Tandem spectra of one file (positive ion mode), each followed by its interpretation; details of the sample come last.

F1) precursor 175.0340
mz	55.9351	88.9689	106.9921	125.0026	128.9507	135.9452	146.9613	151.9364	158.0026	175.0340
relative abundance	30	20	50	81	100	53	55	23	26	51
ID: Unknown. Eluted at 76 s.

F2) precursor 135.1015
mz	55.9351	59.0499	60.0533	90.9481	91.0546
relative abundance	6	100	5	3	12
assignment	-	C3H7O+	-	-	-
ID: C6H15O3+; most likely C6H14O3 as [M+H]+. No structure assigned. Likely class: Organooxygen compounds. Confidence 0.98. Eluted at 38 s.
Structure candidates for C6H14O3 [M+H]+, most likely first: 0.44 Diglyme, COCCOCCOC; 0.04 poly(propylene glycol) macromolecule, CC(O)COC(C)CO; 0.52 something else

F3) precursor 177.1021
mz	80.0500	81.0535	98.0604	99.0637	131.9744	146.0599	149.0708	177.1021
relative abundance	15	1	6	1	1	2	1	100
assignment	C5H6N+	-	C5H8NO+	-	-	C9H8NO+	-	C10H13N2O+ (precursor)
ID: C10H12N2O, seen as [M+H]+; assigned to cotinine, CN1C(=O)CCC1c1cccnc1. Likely class: Pyridines and derivatives. Confidence 0.95. Eluted at 21 s.
Structure candidates for C10H12N2O [M+H]+, most likely first: 0.95 cotinine, CN1C(=O)CCC1c1cccnc1; 0.05 something else

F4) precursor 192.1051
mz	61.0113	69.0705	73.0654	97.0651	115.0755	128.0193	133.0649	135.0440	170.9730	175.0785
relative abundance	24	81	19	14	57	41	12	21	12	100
assignment	C2H5S+	C5H9+	C4H9O+	C6H9O+	C6H11O2+	-	-	-	-	C8H15O2S+
ID: Composition C8H18NO2S+; not identified further. Confidence 1.00. Eluted at 120 s.

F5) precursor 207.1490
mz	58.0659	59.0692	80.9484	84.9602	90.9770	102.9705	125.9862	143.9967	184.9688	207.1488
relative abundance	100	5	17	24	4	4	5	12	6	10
assignment	C3H8N+	-	-	-	-	-	-	-	-	C12H19N2O+ (precursor)
ID: C12H19N2O+; most likely C12H18N2O as [M+H]+. No structure assigned. Likely class: Carboxylic acids and derivatives. Confidence 0.94. Eluted at 98 s.
Structure candidates for C12H18N2O [M+H]+, most likely first: 0.38 Norlidocaine, CCNCC(=O)Nc1c(C)cccc1C; 0.05 2-(dimethylamino)-N-(2,6-dimethylphenyl)acetamide, Cc1cccc(C)c1NC(=O)CN(C)C; 0.57 something else

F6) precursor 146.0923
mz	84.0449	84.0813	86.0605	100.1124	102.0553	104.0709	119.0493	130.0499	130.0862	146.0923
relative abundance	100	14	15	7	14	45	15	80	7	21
assignment	C4H6NO+	-	C4H8NO+	-	C4H8NO2+	C4H10NO2+	-	-	-	C5H12N3O2+ (precursor)
ID: C5H12N3O2+; most likely C5H11N3O2 as [M+H]+. No structure assigned. Confidence 0.95. Eluted at 20 s.
Structure candidates for C5H11N3O2 [M+H]+, most likely first: 0.28 4-guanidinobutanoic acid, NC(N)=NCCCC(=O)O; 0.72 something else

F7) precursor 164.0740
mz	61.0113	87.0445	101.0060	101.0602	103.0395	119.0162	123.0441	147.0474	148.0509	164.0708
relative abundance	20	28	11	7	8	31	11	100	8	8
assignment	C2H5S+	C4H7O2+	C4H5OS+	C5H9O2+	-	C4H7O2S+	-	C6H11O2S+	-	-
ID: Composition C6H14NO2S+; not identified further. Likely class: Carboxylic acids and derivatives. Confidence 1.00. Eluted at 24 s.

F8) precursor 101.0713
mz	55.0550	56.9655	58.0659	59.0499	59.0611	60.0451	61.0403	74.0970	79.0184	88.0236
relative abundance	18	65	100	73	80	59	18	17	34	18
assignment	-	-	C3H8N+	C3H7O+	C2H7N2+	C2H6NO+	-	-	-	-
ID: Composition C4H9N2O+; not identified further. Confidence 0.94. Eluted at 162 s.

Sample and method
Species: Homo sapiens
Mass spectrometer: Q Exactive
This injection: material: blood plasma
Project: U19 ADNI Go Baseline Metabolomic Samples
